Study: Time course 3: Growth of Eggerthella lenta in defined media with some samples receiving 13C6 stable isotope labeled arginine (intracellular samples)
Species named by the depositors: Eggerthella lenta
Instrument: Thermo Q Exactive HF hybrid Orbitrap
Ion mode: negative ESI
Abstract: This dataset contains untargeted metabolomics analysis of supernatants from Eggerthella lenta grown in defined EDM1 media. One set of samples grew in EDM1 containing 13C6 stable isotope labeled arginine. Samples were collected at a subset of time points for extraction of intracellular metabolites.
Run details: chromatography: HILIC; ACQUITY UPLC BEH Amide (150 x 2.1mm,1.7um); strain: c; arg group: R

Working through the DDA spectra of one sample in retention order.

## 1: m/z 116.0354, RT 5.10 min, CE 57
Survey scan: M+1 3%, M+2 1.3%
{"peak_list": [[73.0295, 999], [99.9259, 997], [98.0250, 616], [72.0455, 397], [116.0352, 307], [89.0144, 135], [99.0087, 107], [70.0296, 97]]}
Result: Ion formula C4H6NO3-; adduct and structure open.

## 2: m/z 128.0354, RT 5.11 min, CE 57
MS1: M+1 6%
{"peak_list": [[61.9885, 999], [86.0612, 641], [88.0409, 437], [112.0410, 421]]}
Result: Ion formula C5H6NO3-; adduct and structure open.

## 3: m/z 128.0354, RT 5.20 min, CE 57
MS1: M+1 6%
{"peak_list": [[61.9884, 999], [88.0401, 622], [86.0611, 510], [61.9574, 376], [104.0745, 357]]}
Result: Ion formula C5H6NO3-; adduct and structure open.

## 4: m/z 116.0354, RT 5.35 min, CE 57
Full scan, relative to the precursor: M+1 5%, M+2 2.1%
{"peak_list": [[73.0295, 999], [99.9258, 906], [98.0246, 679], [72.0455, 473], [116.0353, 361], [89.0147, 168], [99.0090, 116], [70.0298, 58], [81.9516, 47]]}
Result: Ion formula C4H6NO3-; adduct and structure open.

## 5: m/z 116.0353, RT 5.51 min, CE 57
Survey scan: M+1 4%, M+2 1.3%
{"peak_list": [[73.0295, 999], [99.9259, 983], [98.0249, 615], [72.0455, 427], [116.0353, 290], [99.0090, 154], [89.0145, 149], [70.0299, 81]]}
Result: Ion formula C4H6NO3-; adduct and structure open.

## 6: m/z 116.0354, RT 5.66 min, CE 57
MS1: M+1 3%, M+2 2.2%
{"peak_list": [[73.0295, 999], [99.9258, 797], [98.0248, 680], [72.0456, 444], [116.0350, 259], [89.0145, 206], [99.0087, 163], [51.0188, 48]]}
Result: Ion formula C4H6NO3-; adduct and structure open.

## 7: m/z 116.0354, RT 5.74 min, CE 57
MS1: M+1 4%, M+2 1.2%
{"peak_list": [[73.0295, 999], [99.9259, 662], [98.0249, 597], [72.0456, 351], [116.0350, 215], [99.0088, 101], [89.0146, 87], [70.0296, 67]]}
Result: Ion formula C4H6NO3-; adduct and structure open.

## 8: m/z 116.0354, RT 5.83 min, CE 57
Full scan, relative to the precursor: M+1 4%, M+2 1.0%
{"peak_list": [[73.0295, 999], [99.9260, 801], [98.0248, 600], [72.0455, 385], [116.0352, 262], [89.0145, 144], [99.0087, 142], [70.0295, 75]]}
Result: Ion formula C4H6NO3-; adduct and structure open.

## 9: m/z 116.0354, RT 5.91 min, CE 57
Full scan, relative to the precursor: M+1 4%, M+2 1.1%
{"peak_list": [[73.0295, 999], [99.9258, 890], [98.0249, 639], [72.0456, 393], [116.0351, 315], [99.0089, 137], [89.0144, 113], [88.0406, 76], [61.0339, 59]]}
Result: Ion formula C4H6NO3-; adduct and structure open.

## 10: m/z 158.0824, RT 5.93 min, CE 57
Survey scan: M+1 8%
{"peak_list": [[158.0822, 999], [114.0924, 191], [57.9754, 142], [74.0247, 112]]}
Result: Ion C7H12NO3-, likely [M-H]- of C7H13NO3; structure open.
Ranked candidates for C7H13NO3 [M-H]-: 2-methylbutyrylglycine, CCC(C)C(=O)NCC(=O)O, p=0.12 | Isovalerylglycine, CC(C)CC(=O)NCC(=O)O, p=0.09 | Gly-C5:0, CCCCC(=O)NCC(=O)O, p=0.08 | other, p=0.71

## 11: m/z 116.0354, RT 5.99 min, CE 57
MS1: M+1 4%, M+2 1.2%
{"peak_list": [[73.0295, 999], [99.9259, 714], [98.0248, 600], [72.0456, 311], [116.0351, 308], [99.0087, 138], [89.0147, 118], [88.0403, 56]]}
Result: Ion formula C4H6NO3-; adduct and structure open.

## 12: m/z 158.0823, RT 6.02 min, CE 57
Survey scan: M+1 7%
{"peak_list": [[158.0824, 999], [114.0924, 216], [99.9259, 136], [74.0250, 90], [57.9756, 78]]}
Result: Ion C7H12NO3-, likely [M-H]- of C7H13NO3; structure open.
Ranked candidates for C7H13NO3 [M-H]-: 2-methylbutyrylglycine, CCC(C)C(=O)NCC(=O)O, p=0.33 | 2-(2,2-dimethylpropanoylamino)acetic acid, CC(C)(C)C(=O)NCC(=O)O, p=0.14 | Isovalerylglycine, CC(C)CC(=O)NCC(=O)O, p=0.03 | other, p=0.50

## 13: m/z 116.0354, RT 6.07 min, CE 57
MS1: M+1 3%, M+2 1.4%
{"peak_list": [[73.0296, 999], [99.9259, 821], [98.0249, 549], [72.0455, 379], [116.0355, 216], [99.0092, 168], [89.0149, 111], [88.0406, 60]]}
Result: Ion formula C4H6NO3-; adduct and structure open.

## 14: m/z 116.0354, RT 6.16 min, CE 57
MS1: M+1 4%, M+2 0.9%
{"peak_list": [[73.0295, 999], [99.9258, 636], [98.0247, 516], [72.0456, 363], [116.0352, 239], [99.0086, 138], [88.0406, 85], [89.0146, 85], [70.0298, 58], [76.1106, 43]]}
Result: Ion formula C4H6NO3-; adduct and structure open.

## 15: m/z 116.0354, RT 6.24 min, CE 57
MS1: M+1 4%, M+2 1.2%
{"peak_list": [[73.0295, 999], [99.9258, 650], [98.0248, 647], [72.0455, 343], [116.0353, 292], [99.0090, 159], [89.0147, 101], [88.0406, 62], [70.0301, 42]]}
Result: Ion formula C4H6NO3-; adduct and structure open.

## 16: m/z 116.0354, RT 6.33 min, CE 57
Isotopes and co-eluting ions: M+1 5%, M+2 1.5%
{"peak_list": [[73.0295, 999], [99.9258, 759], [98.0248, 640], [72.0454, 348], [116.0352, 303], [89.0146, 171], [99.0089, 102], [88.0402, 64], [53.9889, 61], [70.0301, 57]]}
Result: Ion formula C4H6NO3-; adduct and structure open.

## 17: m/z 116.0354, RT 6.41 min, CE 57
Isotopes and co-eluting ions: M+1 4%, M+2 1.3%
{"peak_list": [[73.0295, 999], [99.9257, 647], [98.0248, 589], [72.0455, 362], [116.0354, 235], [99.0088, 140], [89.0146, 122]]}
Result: Ion formula C4H6NO3-; adduct and structure open.

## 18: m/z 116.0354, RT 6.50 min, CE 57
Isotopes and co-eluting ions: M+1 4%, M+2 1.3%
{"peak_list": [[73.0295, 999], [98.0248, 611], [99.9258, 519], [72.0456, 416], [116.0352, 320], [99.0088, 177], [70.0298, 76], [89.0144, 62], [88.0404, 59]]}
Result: Ion formula C4H6NO3-; adduct and structure open.

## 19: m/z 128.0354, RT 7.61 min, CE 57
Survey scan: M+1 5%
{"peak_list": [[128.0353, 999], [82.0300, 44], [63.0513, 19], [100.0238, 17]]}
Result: Ion formula C5H6NO3-; adduct and structure open.

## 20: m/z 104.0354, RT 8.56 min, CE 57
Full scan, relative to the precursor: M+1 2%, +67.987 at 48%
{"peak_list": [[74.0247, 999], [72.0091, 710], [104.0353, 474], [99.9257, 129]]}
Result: Best structure, with high confidence: SERINE, NC(CO)C(=O)O (C3H7NO3, [M-H]-). Class: Carboxylic acids and derivatives.
Ranked candidates for C3H7NO3 [M-H]-: SERINE, NC(CO)C(=O)O, p=0.92 | other, p=0.08
